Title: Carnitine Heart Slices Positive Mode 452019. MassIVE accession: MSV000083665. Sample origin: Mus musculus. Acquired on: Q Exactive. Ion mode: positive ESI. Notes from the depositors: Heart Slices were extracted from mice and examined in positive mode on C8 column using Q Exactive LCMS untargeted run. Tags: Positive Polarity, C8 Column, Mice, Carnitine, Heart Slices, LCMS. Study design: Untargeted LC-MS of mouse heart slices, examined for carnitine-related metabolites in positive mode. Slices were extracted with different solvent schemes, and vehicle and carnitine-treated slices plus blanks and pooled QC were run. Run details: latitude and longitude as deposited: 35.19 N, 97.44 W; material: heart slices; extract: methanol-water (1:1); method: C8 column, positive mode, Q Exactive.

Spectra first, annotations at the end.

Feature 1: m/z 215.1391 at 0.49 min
55.055: 96 C4H7+; 69.070: 29; 70.066: 511 C4H8N+; 72.081: 999 C4H10N+; 74.006: 32; 84.045: 55 C4H6NO+; 84.081: 81 C5H10N+; 86.097: 216 C5H12N+; 90.055: 44; 112.112: 38; 116.071: 603 C5H10NO2+; 127.087: 31 C6H11N2O+; 128.951: 49; 132.102: 57; 136.931: 52; 154.942: 51; 172.952: 38; 215.139: 164 C10H19N2O3+ (precursor)
Feature 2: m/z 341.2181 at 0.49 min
70.066: 999 C4H8N+; 71.069: 41; 72.081: 61 C4H10N+; 84.045: 77 C4H6NO+; 84.081: 289 C5H10N+; 86.097: 67 C5H12N+; 98.060: 63 C5H8NO+; 109.029: 59; 110.072: 105 C5H8N3+; 126.022: 48; 127.039: 42 C6H7O3+; 129.102: 123 C6H13N2O+; 130.086: 80 C6H12NO2+; 137.046: 49; 147.113: 135 C6H15N2O2+; 226.155: 40 C11H20N3O2+; 244.165: 188 C11H22N3O3+; 341.218: 426 C16H29N4O4+ (precursor)
Feature 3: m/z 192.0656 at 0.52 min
58.066: 166; 70.066: 145; 84.081: 215; 86.097: 182; 94.065: 249 C6H8N+; 99.008: 139 C4H3O3+; 104.050: 132 C7H6N+; 118.086: 387; 128.951: 123; 132.044: 158 C8H6NO+; 132.077: 359; 135.044: 475 C8H7O2+; 144.102: 156; 146.060: 999 C9H8NO+; 150.055: 182 C8H8NO2+; 170.914: 465; 174.055: 278 C10H8NO2+; 188.924: 290
Feature 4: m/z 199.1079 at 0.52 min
67.055: 211 C5H7+; 69.071: 234 C5H9+; 70.066: 999 C4H8N+; 81.070: 241 C6H9+; 84.045: 660 C4H6NO+; 84.081: 340 C5H10N+; 86.097: 638 C5H12N+; 95.086: 208 C7H11+; 100.076: 284 C5H10NO+; 110.071: 261; 125.071: 238 C6H9N2O+; 128.951: 205; 153.102: 407 C8H13N2O+; 176.972: 344; 179.991: 226; 181.098: 265 C9H13N2O2+; 181.978: 215; 199.108: 490 C9H15N2O3+ (precursor)
Feature 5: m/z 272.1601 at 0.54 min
69.071: 117 C5H9+; 70.066: 999 C4H8N+; 72.081: 201 C4H10N+; 84.045: 128 C4H6NO+; 84.081: 340 C5H10N+; 85.029: 111 C4H5O2+; 86.097: 221 C5H12N+; 110.072: 108 C5H8N3+; 121.028: 88 C7H5O2+; 127.087: 321 C6H11N2O+; 129.102: 98 C6H13N2O+; 130.050: 99 C5H8NO3+; 136.931: 116; 137.046: 112; 148.004: 180; 154.942: 129; 155.081: 234 C7H11N2O2+; 272.157: 88
Feature 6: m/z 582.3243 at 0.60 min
56.050: 29; 70.066: 545 C4H8N+; 70.922: 27; 81.034: 37; 84.045: 227 C4H6NO+; 84.081: 753 C5H10N+; 86.097: 37; 104.107: 35; 112.051: 43 C4H6N3O+; 129.066: 35; 129.102: 999 C6H13N2O+; 130.106: 34; 136.062: 39; 215.139: 177 C10H19N2O3+; 216.142: 28; 240.134: 85; 368.190: 43 C11H26N7O7+; 582.325: 414 C26H44N7O8+ (precursor)
Feature 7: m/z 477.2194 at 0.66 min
70.066: 475 C4H8N+; 72.081: 565 C4H10N+; 74.061: 520 C3H8NO+; 84.045: 999 C4H6NO+; 84.081: 484 C5H10N+; 86.097: 648 C5H12N+; 102.055: 580 C4H8NO2+; 112.051: 265 C4H6N3O+; 118.087: 246 C5H12NO2+; 129.102: 215 C6H13N2O+; 136.062: 321 C4H10NO4+; 140.071: 531 C7H10NO2+; 183.112: 324 C9H15N2O2+; 203.102: 552 C8H15N2O4+; 229.118: 850 C10H17N2O4+; 231.097: 611 C9H15N2O5+; 247.127: 407; 380.131: 476 C13H22N3O10+
Feature 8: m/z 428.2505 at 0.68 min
70.066: 787 C4H8N+; 84.045: 88 C4H6NO+; 84.081: 90 C5H10N+; 86.097: 212 C5H12N+; 97.029: 64 C5H5O2+; 104.107: 36; 110.072: 39; 129.102: 48 C6H13N2O+; 130.050: 174 C5H8NO3+; 136.062: 999; 137.065: 54; 147.076: 208 C5H11N2O3+; 157.134: 36; 227.103: 38; 244.129: 735 C10H18N3O4+; 245.133: 95; 298.052: 79; 348.070: 40
Feature 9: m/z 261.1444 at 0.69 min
69.071: 81 C5H9+; 70.066: 113 C4H8N+; 84.045: 558 C4H6NO+; 84.081: 311 C5H10N+; 85.029: 385 C4H5O2+; 86.097: 999 C5H12N+; 98.985: 161; 102.055: 92 C4H8NO2+; 130.050: 92 C5H8NO3+; 132.077: 167; 132.102: 235 C6H14NO2+; 147.076: 75 C5H11N2O3+; 148.060: 73 C5H10NO4+; 181.979: 101; 197.129: 231 C10H17N2O2+; 236.941: 73; 238.934: 68; 243.134: 334 C11H19N2O4+
Feature 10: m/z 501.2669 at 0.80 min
70.066: 999 C4H8N+; 72.081: 95 C4H10N+; 84.045: 109 C4H6NO+; 84.081: 199 C5H10N+; 86.097: 599 C5H12N+; 87.056: 114 C3H7N2O+; 112.051: 53 C4H6N3O+; 126.022: 89; 136.062: 94; 157.133: 321 C8H17N2O+; 185.129: 122 C9H17N2O2+; 187.108: 116 C8H15N2O3+; 203.103: 590 C8H15N2O4+; 213.087: 56 C9H13N2O4+; 241.081: 94; 283.091: 95; 299.170: 216; 317.146: 209 C12H21N4O6+
Feature 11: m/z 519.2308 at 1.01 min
70.066: 44 C4H8N+; 84.045: 999 C4H6NO+; 84.081: 78 C5H10N+; 86.097: 563 C5H12N+; 102.055: 564 C4H8NO2+; 129.066: 47 C5H9N2O2+; 130.050: 216 C5H8NO3+; 148.060: 250 C5H10NO4+; 152.056: 31; 197.128: 266 C10H17N2O2+; 215.139: 255 C10H19N2O3+; 225.123: 166 C11H17N2O3+; 241.081: 144 C10H13N2O5+; 243.133: 109; 259.092: 406; 277.103: 237 C10H17N2O7+; 354.165: 46; 372.177: 74 C16H26N3O7+
Feature 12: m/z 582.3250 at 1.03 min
70.066: 429 C4H8N+; 84.045: 184 C4H6NO+; 84.081: 598 C5H10N+; 101.108: 17; 112.050: 32; 129.066: 67 C5H9N2O2+; 129.102: 999 C6H13N2O+; 130.106: 24; 147.058: 18; 195.113: 19; 215.140: 138 C10H19N2O3+; 240.134: 27; 283.777: 14; 325.101: 51; 335.953: 17; 368.193: 18; 572.139: 16; 582.323: 332 C26H44N7O8+ (precursor)

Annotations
1 (215.1391): C10H18N2O3, [M+H]+: Valylproline or an isomer (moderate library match). C(C)(C)C(N)C(=O)N1CCCC1C(=O)O. Belongs to Carboxylic acids and derivatives.
2 (341.2181): Level 3: C16H28N4O4 | [M+H]+ | prolylprolyllysine or isomer | NCCCCC(NC(=O)C1CCCN1C(=O)C1CCCN1)C(=O)O. Belongs to Organic Polymers / Polypeptides.
3 (192.0656): Composition C10H10NO3+; not identified further.
4 (199.1079): Composition C9H15N2O3+; not identified further.
5 (272.1601): Ion C12H22N3O4+, likely [M+H]+ of C12H21N3O4; structure open.
Ranked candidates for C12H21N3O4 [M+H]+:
- Gly-Val-Pro, CC(C)C(NC(=O)CN)C(=O)N1CCCC1C(=O)O: 6%
- Gly-Pro-Val, CC(C)C(NC(=O)C1CCCN1C(=O)CN)C(=O)O: 4%
- other: 90%
6 (582.3243): Ion C26H44N7O8+, likely [M+H]+ of C26H43N7O8; structure open.
Ranked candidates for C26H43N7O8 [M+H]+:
- CC(C)C(NC(=O)C1CCCN1C(=O)C(CCCCN)NC(=O)C(CCC(N)=O)NC(=O)C1CCC(=O)N1)C(=O)O (in silico): 21%
- other: 79%
7 (477.2194): Ion C19H33N4O10+, likely [M+H]+ of C19H32N4O10; structure open. Class: Polypeptides.
Ranked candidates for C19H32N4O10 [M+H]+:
- CC(C)C(NC(=O)C(CCC(=O)O)NC(=O)C(CCC(=O)O)NC(=O)C(N)C(C)O)C(=O)O (in silico): 16%
- other: 84%
8 (428.2505): Ion C19H34N5O6+, likely [M+H]+ of C19H33N5O6; structure open. Class: Polypeptides.
Ranked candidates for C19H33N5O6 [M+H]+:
- CCC(C)C(NC(=O)C(C)N)C(=O)N1CCCC1C(=O)NC(CCC(N)=O)C(=O)O (in silico): 10%
- CC(C)CC(NC(=O)C(C)N)C(=O)N1CCCC1C(=O)NC(CCC(N)=O)C(=O)O (in silico): 7%
- other: 83%
9 (261.1444): Ion C11H21N2O5+, likely [M+H]+ of C11H20N2O5; structure open. Class: Carboxylic acids and derivatives.
Ranked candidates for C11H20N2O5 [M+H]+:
- glutamylisoleucine, CCC(C)C(NC(=O)C(N)CCC(=O)O)C(=O)O: 7%
- Glu-Leu, CC(C)CC(NC(=O)C(N)CCC(=O)O)C(=O)O: 5%
- other: 88%
10 (501.2669): Ion C21H37N6O8+, likely [M+H]+ of C21H36N6O8; structure open. Class: Polypeptides.
Ranked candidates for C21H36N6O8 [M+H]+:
- CC(C)CC(NC(=O)C(C)N)C(=O)NC(CC(N)=O)C(=O)N1CCCC1C(=O)NC(CO)C(=O)O (in silico): 16%
- CC(C)CC(NC(=O)C(C)N)C(=O)NC(CC(N)=O)C(=O)NC(CO)C(=O)N1CCCC1C(=O)O: 3%
- other: 81%
11 (519.2308): Ion C21H35N4O11+, likely [M+H]+ of C21H34N4O11; structure open. Class: Polypeptides.
Ranked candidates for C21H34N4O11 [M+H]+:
- CC(C)CC(NC(=O)C(N)CCC(=O)O)C(=O)NC(CCC(=O)O)C(=O)NC(CCC(=O)O)C(=O)O (in silico): 15%
- other: 85%
12 (582.3250): Ion C26H44N7O8+, likely [M+H]+ of C26H43N7O8; structure open.
Ranked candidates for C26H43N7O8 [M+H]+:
- CC(C)C(NC(=O)C1CCCN1C(=O)C(CCCCN)NC(=O)C(CCC(N)=O)NC(=O)C1CCC(=O)N1)C(=O)O (in silico): 21%
- other: 79%
